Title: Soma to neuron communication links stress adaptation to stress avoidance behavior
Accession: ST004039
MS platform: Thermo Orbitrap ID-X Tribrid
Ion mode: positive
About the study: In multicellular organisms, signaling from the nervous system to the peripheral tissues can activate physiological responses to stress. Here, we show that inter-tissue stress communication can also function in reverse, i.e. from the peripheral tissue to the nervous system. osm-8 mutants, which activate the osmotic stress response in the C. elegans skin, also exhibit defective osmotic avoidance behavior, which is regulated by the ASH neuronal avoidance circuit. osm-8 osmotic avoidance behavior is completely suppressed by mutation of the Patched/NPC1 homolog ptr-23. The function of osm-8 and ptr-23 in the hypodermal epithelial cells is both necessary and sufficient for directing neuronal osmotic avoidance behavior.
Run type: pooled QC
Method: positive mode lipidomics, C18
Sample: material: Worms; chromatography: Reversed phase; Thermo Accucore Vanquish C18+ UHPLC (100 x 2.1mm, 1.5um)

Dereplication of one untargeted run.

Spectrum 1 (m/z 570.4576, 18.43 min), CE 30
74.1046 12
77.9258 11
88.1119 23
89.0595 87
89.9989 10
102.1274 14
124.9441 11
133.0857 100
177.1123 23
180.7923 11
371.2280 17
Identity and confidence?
Ion formula C29H64NO9+; adduct and structure open. Likely class: Organooxygen compounds.
Peak formulas, by exact mass: 89.0595 C4H9O2+; 133.0857 C6H13O3+; 177.1123 C8H17O4+; 371.2280 C16H35O9+

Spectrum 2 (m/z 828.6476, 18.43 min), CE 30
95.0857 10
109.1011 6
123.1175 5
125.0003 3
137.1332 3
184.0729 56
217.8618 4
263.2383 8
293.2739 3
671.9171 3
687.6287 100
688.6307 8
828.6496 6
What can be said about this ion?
Ion formula C47H91NO8P+; adduct and structure open. Likely class: Glycerophospholipids.
Peak formulas, by exact mass: 95.0857 C7H11+; 109.1011 C8H13+; 123.1175 C9H15+; 184.0729 C5H15NO4P+; 687.6287 C45H83O4+; 828.6496 C47H91NO8P+ (precursor)

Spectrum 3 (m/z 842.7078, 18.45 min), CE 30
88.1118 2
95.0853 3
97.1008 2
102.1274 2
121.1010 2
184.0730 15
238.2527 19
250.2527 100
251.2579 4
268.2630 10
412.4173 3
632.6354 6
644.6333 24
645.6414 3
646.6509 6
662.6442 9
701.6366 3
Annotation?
Lipid HexCer 43:1;O3 (C49H95NO9, [M+H]+); chains and positions are not fixed.
Peak formulas, by exact mass: 184.0730 C9H12O4+•; 238.2527 C16H32N+; 250.2527 C17H32N+; 268.2630 C17H34NO+; 644.6333 C43H82NO2+; 662.6442 C43H84NO3+

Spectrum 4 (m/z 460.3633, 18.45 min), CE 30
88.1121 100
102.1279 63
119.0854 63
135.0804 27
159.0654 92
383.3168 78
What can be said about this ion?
Ion formula C25H50NO6+; adduct and structure open.
Peak formulas, by exact mass: 119.0854 C9H11+; 135.0804 C9H11O+; 159.0654 C7H11O4+

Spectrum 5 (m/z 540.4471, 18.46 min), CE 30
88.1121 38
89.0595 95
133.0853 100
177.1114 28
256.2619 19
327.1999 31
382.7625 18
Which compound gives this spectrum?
Ion formula C28H62NO8+; adduct and structure open. Likely class: Organooxygen compounds.
Peak formulas, by exact mass: 327.1999 C14H31O8+

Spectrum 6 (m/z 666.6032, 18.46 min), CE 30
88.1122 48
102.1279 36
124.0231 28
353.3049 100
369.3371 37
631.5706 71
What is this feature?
Ion formula C41H80NO5+; adduct and structure open. Likely class: Glycerolipids.
Peak formulas, by exact mass: 353.3049 C22H41O3+

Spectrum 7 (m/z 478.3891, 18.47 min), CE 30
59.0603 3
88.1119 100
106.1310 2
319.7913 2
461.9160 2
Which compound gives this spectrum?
Ion formula C29H52NO4+; adduct and structure open. Likely class: Steroids and steroid derivatives.
Peak formulas, by exact mass: 88.1119 C5H14N+

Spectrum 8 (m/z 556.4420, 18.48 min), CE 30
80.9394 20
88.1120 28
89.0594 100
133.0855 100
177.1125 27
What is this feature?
Ion formula C28H62NO9+; adduct and structure open.
Peak formulas, by exact mass: 89.0594 C4H9O2+; 133.0855 C6H13O3+; 177.1125 C8H17O4+

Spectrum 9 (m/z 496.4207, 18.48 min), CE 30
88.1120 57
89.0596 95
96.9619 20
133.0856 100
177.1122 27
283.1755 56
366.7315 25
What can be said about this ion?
Ion formula C26H58NO7+; adduct and structure open.
Peak formulas, by exact mass: 283.1755 C12H27O7+

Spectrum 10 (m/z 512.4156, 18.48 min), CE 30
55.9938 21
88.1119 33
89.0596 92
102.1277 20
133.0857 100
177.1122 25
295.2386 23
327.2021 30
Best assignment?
Ion formula C26H58NO8+; adduct and structure open. Likely class: Organooxygen compounds.
Peak formulas, by exact mass: 89.0596 C4H9O2+; 133.0857 C6H13O3+; 177.1122 C8H17O4+

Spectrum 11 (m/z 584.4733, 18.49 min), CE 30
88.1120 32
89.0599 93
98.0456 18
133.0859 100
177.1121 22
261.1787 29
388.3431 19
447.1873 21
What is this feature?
Ion formula C30H66NO9+; adduct and structure open. Likely class: Organooxygen compounds.
Peak formulas, by exact mass: 89.0599 C4H9O2+; 133.0859 C6H13O3+; 177.1121 C8H17O4+

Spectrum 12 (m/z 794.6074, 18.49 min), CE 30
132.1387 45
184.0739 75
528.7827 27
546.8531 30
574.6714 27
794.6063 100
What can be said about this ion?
Level 3: PC O-38:5 | C46H84NO7P | [M+H]+. Sum composition; the individual chains are not resolved.
Peak formulas, by exact mass: 132.1387 C7H18NO+; 184.0739 C5H15NO4P+; 794.6063 C46H85NO7P+ (precursor)

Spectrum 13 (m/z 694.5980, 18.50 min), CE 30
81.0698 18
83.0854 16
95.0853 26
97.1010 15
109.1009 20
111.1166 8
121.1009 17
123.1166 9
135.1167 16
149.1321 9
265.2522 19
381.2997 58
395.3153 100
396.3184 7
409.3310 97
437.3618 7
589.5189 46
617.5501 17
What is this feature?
Ion formula C42H80NO6+; adduct and structure open. Likely class: Glycerolipids.
Peak formulas, by exact mass: 81.0698 C6H9+; 83.0854 C6H11+; 95.0853 C7H11+; 97.1010 C7H13+; 109.1009 C8H13+; 111.1166 C8H15+; 121.1009 C9H13+; 123.1166 C9H15+; 135.1167 C10H15+; 149.1321 C11H17+; 265.2522 C18H33O+; 381.2997 C23H41O4+; 395.3153 C24H43O4+; 409.3310 C25H45O4+; 437.3618 C27H49O4+; 589.5189 C38H69O4+; 617.5501 C40H73O4+

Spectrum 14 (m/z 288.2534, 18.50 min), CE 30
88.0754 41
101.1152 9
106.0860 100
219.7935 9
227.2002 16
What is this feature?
[M+H]+ of C16H33NO3: Lauryl diethanolamide, CCCCCCCCCCCC(=O)N(CCO)CCO, or an isomer much like it. Likely class: Fatty Acyls.
Peak formulas, by exact mass: 88.0754 C4H10NO+; 106.0860 C4H12NO2+; 227.2002 C14H27O2+
Structure candidates for C16H33NO3 [M+H]+, most likely first: 16% Lauryl diethanolamide, CCCCCCCCCCCC(=O)N(CCO)CCO; 84% none of these

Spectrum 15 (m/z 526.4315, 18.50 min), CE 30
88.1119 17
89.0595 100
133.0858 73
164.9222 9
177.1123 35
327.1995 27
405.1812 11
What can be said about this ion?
C27H60NO8+; most likely C27H56O8 as [M+NH4]+. No structure assigned. Likely class: Organooxygen compounds.
Structure candidates for C27H56O8 [M+NH4]+, most likely first: 19% CCCCCCCCCCCCCOCCOCCOCCOCCOCCOCCOCCO; 10% CCCCCCCCCCCC(C)OCCOCCOCCOCCOCCOCCOCCO (in silico); 71% none of these

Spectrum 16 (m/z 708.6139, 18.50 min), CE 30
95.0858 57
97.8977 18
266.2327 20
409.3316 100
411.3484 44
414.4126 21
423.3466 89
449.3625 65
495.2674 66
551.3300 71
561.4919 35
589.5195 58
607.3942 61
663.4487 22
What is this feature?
Ion formula probably C43H82NO6+.
Peak formulas, by exact mass: 95.0858 C7H11+; 409.3316 C25H45O4+; 423.3466 C26H47O4+; 449.3625 C28H49O4+; 589.5195 C38H69O4+

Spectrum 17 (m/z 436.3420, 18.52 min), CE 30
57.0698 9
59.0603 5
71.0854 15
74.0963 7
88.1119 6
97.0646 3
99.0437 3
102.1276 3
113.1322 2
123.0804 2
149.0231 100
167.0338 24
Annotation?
C26H46NO4+; most likely C26H42O4 as [M+NH4]+. No structure assigned. Likely class: Benzene and substituted derivatives.
Peak formulas, by exact mass: 57.0698 C4H9+; 71.0854 C5H11+; 149.0231 C8H5O3+; 167.0338 C8H7O4+

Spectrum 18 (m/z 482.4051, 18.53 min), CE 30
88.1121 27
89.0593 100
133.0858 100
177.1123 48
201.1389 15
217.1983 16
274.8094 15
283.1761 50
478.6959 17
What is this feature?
Ion formula C25H56NO7+; adduct and structure open. Likely class: Organooxygen compounds.

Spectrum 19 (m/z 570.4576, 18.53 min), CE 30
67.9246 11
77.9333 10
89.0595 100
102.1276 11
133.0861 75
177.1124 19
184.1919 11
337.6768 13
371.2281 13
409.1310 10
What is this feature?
C29H64NO9+; most likely C29H60O9 as [M+NH4]+. No structure assigned. Likely class: Organooxygen compounds.
Peak formulas, by exact mass: 89.0595 C4H9O2+; 133.0861 C6H13O3+; 177.1124 C8H17O4+
Structure candidates for C29H60O9 [M+NH4]+, most likely first: 26% CCCCCCCCCCCC(C)OCCOCCOCCOCCOCCOCCOCCOCCO; 14% CCCCCCCCCCCCCOCCOCCOCCOCCOCCOCCOCCOCCO; 4% CCCCCCCCCCC(CC)OCCOCCOCCOCCOCCOCCOCCOCCO (in silico); 3% CCCCCCC(CCCCCC)OCCOCCOCCOCCOCCOCCOCCOCCO (in silico); 53% none of these

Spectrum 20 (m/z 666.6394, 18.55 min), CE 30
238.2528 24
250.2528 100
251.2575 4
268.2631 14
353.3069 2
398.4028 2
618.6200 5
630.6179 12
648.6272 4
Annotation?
Ion formula C42H84NO4+; adduct and structure open. Likely class: Sphingolipids.
Peak formulas, by exact mass: 238.2528 C16H32N+; 250.2528 C17H32N+; 268.2631 C17H34NO+; 630.6179 C42H80NO2+
